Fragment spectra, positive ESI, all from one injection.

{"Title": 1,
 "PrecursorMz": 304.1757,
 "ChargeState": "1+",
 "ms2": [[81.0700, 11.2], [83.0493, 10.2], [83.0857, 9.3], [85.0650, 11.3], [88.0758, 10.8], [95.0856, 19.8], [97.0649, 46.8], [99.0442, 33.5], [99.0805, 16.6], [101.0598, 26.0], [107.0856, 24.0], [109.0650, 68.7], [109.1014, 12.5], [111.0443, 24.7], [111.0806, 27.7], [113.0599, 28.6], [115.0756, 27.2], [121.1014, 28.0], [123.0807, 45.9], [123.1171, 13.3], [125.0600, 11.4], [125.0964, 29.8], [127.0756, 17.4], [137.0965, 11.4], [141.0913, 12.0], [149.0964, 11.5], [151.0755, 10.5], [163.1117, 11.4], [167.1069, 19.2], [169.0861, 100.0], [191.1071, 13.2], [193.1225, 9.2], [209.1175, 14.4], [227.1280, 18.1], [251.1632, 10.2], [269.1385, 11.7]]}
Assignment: C14H26NO6+; most likely C14H22O6 as [M+NH4]+. No structure assigned. (p = 0.99). tR 184 s.
Peak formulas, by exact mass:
m/z 269.1385 C14H21O5+ loss of H2O + NH3
m/z 227.1280 C12H19O4+ loss of C2H7NO2
m/z 209.1175 C12H17O3+ loss of C2H9NO3
m/z 193.1225 C12H17O2+
m/z 191.1071 C12H15O2+
m/z 169.0861 C9H13O3+
m/z 167.1069 C10H15O2+
m/z 163.1117 C11H15O+
m/z 151.0755 C9H11O2+
m/z 149.0964 C10H13O+
m/z 141.0913 C8H13O2+
m/z 137.0965 C9H13O+
m/z 127.0756 C7H11O2+
m/z 125.0964 C8H13O+
m/z 125.0600 C7H9O2+
m/z 123.1171 C9H15+
m/z 115.0756 C6H11O2+
m/z 113.0599 C6H9O2+
m/z 111.0806 C7H11O+
m/z 111.0443 C6H7O2+
m/z 109.1014 C8H13+
m/z 109.0650 C7H9O+
m/z 107.0856 C8H11+
m/z 101.0598 C5H9O2+
m/z 99.0805 C6H11O+
m/z 99.0442 C5H7O2+
m/z 97.0649 C6H9O+
m/z 95.0856 C7H11+
m/z 85.0650 C5H9O+
m/z 83.0857 C6H11+
m/z 83.0493 C5H7O+
m/z 81.0700 C6H9+

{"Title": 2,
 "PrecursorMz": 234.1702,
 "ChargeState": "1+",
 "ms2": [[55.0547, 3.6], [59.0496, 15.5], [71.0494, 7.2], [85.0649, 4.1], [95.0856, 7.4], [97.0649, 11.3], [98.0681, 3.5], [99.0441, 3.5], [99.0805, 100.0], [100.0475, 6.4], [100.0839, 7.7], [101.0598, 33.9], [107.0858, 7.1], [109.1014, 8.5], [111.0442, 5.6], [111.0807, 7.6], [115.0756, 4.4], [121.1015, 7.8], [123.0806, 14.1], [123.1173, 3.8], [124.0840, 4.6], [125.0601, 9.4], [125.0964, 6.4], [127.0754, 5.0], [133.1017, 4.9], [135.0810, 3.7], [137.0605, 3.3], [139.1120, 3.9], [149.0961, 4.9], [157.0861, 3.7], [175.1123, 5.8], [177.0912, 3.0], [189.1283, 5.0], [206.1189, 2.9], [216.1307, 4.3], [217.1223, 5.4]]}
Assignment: C11H24NO4+; most likely C11H20O4 as [M+NH4]+. No structure assigned. (p = 0.95). tR 187 s.
Peak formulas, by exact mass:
m/z 149.0961 C10H13O+ loss of CH11NO3
m/z 133.1017 C10H13+
m/z 127.0754 C7H11O2+
m/z 125.0964 C8H13O+
m/z 125.0601 C7H9O2+
m/z 115.0756 C6H11O2+
m/z 111.0807 C7H11O+
m/z 111.0442 C6H7O2+
m/z 109.1014 C8H13+
m/z 107.0858 C8H11+
m/z 101.0598 C5H9O2+
m/z 99.0805 C6H11O+
m/z 97.0649 C6H9O+
m/z 95.0856 C7H11+
m/z 85.0649 C5H9O+
m/z 71.0494 C4H7O+
m/z 59.0496 C3H7O+

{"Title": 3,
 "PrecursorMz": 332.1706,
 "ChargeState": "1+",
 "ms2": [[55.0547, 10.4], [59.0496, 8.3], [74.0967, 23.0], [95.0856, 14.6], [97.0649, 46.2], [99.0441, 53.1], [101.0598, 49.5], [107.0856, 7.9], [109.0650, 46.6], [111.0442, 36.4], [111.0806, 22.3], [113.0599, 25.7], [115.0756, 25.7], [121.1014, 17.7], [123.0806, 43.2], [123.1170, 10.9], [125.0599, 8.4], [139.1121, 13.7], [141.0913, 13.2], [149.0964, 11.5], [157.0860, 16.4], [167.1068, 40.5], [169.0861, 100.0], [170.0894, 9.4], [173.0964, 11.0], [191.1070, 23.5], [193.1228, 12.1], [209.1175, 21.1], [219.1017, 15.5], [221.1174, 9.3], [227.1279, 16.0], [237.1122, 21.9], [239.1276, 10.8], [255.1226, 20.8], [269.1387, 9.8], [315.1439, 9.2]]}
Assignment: Ion formula C15H26NO7+; adduct and structure open. (p = 0.98). tR 186 s.
Peak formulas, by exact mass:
m/z 315.1439 C15H23O7+ loss of NH3
m/z 269.1387 C14H21O5+ loss of CH5NO2
m/z 255.1226 C13H19O5+ loss of C2H7NO2
m/z 239.1276 C13H19O4+ loss of C2H7NO3
m/z 237.1122 C13H17O4+ loss of C2H9NO3
m/z 227.1279 C12H19O4+
m/z 221.1174 C13H17O3+
m/z 219.1017 C13H15O3+
m/z 209.1175 C12H17O3+
m/z 193.1228 C12H17O2+
m/z 191.1070 C12H15O2+
m/z 173.0964 C12H13O+
m/z 169.0861 C9H13O3+
m/z 167.1068 C10H15O2+
m/z 157.0860 C8H13O3+
m/z 149.0964 C10H13O+
m/z 141.0913 C8H13O2+
m/z 139.1121 C9H15O+
m/z 125.0599 C7H9O2+
m/z 123.1170 C9H15+
m/z 115.0756 C6H11O2+
m/z 113.0599 C6H9O2+
m/z 111.0806 C7H11O+
m/z 111.0442 C6H7O2+
m/z 109.0650 C7H9O+
m/z 107.0856 C8H11+
m/z 101.0598 C5H9O2+
m/z 99.0441 C5H7O2+
m/z 97.0649 C6H9O+
m/z 95.0856 C7H11+
m/z 59.0496 C3H7O+
m/z 55.0547 C4H7+

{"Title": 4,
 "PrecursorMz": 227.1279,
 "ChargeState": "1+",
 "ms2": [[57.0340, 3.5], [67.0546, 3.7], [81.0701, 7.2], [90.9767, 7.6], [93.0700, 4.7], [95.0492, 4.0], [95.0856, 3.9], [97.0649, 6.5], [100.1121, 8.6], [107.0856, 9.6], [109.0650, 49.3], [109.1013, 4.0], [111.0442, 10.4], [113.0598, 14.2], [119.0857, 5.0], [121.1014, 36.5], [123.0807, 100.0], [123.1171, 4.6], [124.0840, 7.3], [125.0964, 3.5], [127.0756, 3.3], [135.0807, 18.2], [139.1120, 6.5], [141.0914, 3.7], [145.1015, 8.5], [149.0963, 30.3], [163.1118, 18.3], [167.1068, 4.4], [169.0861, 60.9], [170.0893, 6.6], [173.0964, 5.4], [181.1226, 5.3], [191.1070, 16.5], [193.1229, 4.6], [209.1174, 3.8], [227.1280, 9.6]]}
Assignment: Ion formula C12H19O4+; adduct and structure open. (p = 1.00). tR 184 s.
Peak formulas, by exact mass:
m/z 227.1280 C12H19O4+ precursor
m/z 191.1070 C12H15O2+ loss of 2 H2O
m/z 181.1226 C11H17O2+ loss of CH2O2
m/z 173.0964 C12H13O+ loss of 3 H2O
m/z 169.0861 C9H13O3+ loss of C3H6O
m/z 167.1068 C10H15O2+ loss of C2H4O2
m/z 163.1118 C11H15O+ loss of CH2O2 + H2O
m/z 149.0963 C10H13O+ loss of C2H6O3
m/z 145.1015 C11H13+ loss of CH6O4
m/z 139.1120 C9H15O+ loss of C3H4O3
m/z 135.0807 C9H11O+ loss of C3H8O3
m/z 123.1171 C9H15+
m/z 119.0857 C9H11+
m/z 113.0598 C6H9O2+
m/z 111.0442 C6H7O2+
m/z 109.1013 C8H13+
m/z 109.0650 C7H9O+
m/z 107.0856 C8H11+
m/z 97.0649 C6H9O+
m/z 93.0700 C7H9+
m/z 81.0701 C6H9+

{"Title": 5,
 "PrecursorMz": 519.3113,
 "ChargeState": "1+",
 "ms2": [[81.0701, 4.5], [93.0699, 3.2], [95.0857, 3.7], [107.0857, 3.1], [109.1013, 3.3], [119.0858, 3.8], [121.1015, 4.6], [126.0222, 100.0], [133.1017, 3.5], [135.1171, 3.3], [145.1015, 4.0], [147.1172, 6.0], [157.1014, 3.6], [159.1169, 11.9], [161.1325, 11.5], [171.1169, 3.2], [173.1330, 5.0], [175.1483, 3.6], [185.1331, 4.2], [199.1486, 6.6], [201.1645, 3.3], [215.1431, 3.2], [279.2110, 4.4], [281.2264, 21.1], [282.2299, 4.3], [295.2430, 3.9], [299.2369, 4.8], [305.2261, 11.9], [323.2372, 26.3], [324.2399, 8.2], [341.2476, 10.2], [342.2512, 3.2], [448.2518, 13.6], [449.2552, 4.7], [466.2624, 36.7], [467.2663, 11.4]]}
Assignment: C25H47N2O7S+; most likely C25H43NO7S as [M+NH4]+. No structure assigned. (p = 0.75). tR 183 s.
Peak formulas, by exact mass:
m/z 466.2624 C25H40NO5S+ loss of 2 H2O + NH3
m/z 448.2518 C25H38NO4S+ loss of H9NO3
m/z 341.2476 C23H33O2+
m/z 281.2264 C21H29+
m/z 199.1486 C15H19+
m/z 185.1331 C14H17+
m/z 173.1330 C13H17+
m/z 161.1325 C12H17+
m/z 159.1169 C12H15+
m/z 147.1172 C11H15+
m/z 145.1015 C11H13+
m/z 126.0222 C2H8NO3S+
m/z 81.0701 C6H9+
Possible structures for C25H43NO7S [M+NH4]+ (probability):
CC(CC(=O)NCCS(=O)(=O)O)C1CCC2C3C(O)C(O)C4CC(O)CCC4(C)C3CCC12C (in silico) 0.10
CC(CC(=O)NCCS(=O)(=O)O)C1CCC2C3C(O)CC4CC(O)CCC4(C)C3CC(O)C12C 0.08
other 0.82

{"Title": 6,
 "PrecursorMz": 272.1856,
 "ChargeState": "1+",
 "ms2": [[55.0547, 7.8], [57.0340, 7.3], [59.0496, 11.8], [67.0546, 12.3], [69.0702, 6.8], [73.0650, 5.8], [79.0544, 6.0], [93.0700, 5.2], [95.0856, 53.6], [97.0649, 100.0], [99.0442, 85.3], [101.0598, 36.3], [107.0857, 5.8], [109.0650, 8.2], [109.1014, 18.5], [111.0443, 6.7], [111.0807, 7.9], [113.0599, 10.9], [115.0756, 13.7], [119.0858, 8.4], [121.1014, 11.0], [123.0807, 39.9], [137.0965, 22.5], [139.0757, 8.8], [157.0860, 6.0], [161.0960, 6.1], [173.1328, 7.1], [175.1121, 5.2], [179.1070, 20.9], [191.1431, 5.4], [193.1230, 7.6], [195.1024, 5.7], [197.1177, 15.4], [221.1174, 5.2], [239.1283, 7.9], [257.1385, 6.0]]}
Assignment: Ion formula probably C14H26NO4+. (p = 0.82). tR 186 s.
Peak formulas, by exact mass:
m/z 197.1177 C11H17O3+ loss of C3H9NO
m/z 195.1024 C11H15O3+ loss of C3H11NO
m/z 193.1230 C12H17O2+ loss of C2H9NO2
m/z 191.1431 C13H19O+ loss of CH7NO3
m/z 179.1070 C11H15O2+ loss of C3H11NO2
m/z 175.1121 C12H15O+ loss of C2H11NO3
m/z 173.1328 C13H17+ loss of CH9NO4
m/z 161.0960 C11H13O+
m/z 157.0860 C8H13O3+
m/z 139.0757 C8H11O2+
m/z 137.0965 C9H13O+
m/z 119.0858 C9H11+
m/z 115.0756 C6H11O2+
m/z 113.0599 C6H9O2+
m/z 111.0807 C7H11O+
m/z 111.0443 C6H7O2+
m/z 109.1014 C8H13+
m/z 109.0650 C7H9O+
m/z 107.0857 C8H11+
m/z 101.0598 C5H9O2+
m/z 99.0442 C5H7O2+
m/z 97.0649 C6H9O+
m/z 95.0856 C7H11+
m/z 93.0700 C7H9+
m/z 79.0544 C6H7+
m/z 73.0650 C4H9O+
m/z 69.0702 C5H9+
m/z 67.0546 C5H7+
m/z 59.0496 C3H7O+
m/z 57.0340 C3H5O+
m/z 55.0547 C4H7+

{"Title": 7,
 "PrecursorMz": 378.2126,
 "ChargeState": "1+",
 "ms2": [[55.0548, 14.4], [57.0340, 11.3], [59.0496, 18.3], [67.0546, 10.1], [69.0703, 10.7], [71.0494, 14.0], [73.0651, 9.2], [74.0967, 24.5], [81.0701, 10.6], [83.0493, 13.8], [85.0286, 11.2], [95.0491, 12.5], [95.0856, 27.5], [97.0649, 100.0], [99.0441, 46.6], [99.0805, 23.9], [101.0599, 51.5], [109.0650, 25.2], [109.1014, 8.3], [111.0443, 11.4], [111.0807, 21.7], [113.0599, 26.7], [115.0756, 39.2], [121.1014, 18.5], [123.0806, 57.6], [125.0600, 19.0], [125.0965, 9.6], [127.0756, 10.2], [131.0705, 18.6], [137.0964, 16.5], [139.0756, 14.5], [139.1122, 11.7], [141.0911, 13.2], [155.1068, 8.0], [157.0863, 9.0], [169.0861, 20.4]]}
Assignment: Ion formula C17H32NO8+; adduct and structure open. (p = 0.95). tR 185 s.
Peak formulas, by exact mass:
m/z 169.0861 C9H13O3+
m/z 157.0863 C8H13O3+
m/z 155.1068 C9H15O2+
m/z 141.0911 C8H13O2+
m/z 139.1122 C9H15O+
m/z 139.0756 C8H11O2+
m/z 137.0964 C9H13O+
m/z 131.0705 C6H11O3+
m/z 127.0756 C7H11O2+
m/z 125.0965 C8H13O+
m/z 125.0600 C7H9O2+
m/z 115.0756 C6H11O2+
m/z 113.0599 C6H9O2+
m/z 111.0807 C7H11O+
m/z 111.0443 C6H7O2+
m/z 109.1014 C8H13+
m/z 109.0650 C7H9O+
m/z 101.0599 C5H9O2+
m/z 99.0805 C6H11O+
m/z 99.0441 C5H7O2+
m/z 97.0649 C6H9O+
m/z 95.0856 C7H11+
m/z 95.0491 C6H7O+
m/z 85.0286 C4H5O2+
m/z 83.0493 C5H7O+
m/z 81.0701 C6H9+
m/z 73.0651 C4H9O+
m/z 71.0494 C4H7O+
m/z 69.0703 C5H9+
m/z 67.0546 C5H7+
m/z 59.0496 C3H7O+
m/z 57.0340 C3H5O+
m/z 55.0548 C4H7+

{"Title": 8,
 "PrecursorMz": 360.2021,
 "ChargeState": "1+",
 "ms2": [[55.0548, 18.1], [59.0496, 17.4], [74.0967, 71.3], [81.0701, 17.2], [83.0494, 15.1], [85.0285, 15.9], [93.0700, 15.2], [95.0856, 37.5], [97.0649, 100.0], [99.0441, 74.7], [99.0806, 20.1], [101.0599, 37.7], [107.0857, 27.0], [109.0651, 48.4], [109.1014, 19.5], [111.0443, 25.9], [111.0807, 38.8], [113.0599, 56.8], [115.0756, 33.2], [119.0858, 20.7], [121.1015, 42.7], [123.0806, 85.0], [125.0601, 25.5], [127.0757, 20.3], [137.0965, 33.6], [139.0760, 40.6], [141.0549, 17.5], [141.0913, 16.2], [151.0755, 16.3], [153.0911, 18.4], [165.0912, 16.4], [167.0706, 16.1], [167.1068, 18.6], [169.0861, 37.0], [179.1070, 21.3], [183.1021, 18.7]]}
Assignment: Ion formula C17H30NO7+; adduct and structure open. (p = 0.92). tR 187 s.
Peak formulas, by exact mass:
m/z 183.1021 C10H15O3+
m/z 179.1070 C11H15O2+
m/z 169.0861 C9H13O3+
m/z 167.1068 C10H15O2+
m/z 167.0706 C9H11O3+
m/z 165.0912 C10H13O2+
m/z 153.0911 C9H13O2+
m/z 151.0755 C9H11O2+
m/z 141.0913 C8H13O2+
m/z 141.0549 C7H9O3+
m/z 139.0760 C8H11O2+
m/z 137.0965 C9H13O+
m/z 127.0757 C7H11O2+
m/z 125.0601 C7H9O2+
m/z 119.0858 C9H11+
m/z 115.0756 C6H11O2+
m/z 113.0599 C6H9O2+
m/z 111.0807 C7H11O+
m/z 111.0443 C6H7O2+
m/z 109.1014 C8H13+
m/z 109.0651 C7H9O+
m/z 107.0857 C8H11+
m/z 101.0599 C5H9O2+
m/z 99.0806 C6H11O+
m/z 99.0441 C5H7O2+
m/z 97.0649 C6H9O+
m/z 95.0856 C7H11+
m/z 93.0700 C7H9+
m/z 85.0285 C4H5O2+
m/z 83.0494 C5H7O+
m/z 81.0701 C6H9+
m/z 59.0496 C3H7O+
m/z 55.0548 C4H7+

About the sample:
Sample origin: Mus musculus
MS platform: Q Exactive
Preparation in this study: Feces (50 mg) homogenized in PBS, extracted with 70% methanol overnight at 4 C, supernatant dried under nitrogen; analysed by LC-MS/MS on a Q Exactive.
This injection: material: feces; treatment: mono-colonized with Closhidium histolytica
Data set: Mono-Colonized GF Reporter Mice
Keywords: Germ-free, Mouse
MassIVE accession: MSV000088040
